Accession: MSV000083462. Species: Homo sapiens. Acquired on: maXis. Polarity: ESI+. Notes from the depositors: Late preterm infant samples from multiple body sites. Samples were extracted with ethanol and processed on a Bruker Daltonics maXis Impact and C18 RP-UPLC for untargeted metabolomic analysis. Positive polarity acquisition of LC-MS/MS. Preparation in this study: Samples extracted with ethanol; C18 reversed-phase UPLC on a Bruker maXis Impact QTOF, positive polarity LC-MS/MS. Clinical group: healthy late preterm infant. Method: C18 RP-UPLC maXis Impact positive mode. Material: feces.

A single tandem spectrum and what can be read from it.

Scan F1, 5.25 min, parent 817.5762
strong (>30%): 355.2606 [C24H35O2+] 373.2708 [C24H37O3+]
medium (5-30%): 356.2640 374.2732
weak (<5%): 337.2504 [C24H33O+] 357.2668

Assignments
F1 (817.5762): C24H40O5, seen as [2M+H]+. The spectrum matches cholic acid, CC(CCC(=O)O)C1CCC2C3C(O)CC4CC(O)CCC4(C)C3CC(O)C12C (MSI level 2). Ambiguous: Cygnocholic acid (CC(CCC(=O)O)C1CC(O)C2C3C(O)CC4CC(O)CCC4(C)C3CCC12C) fits too. Class: Steroids and steroid derivatives.
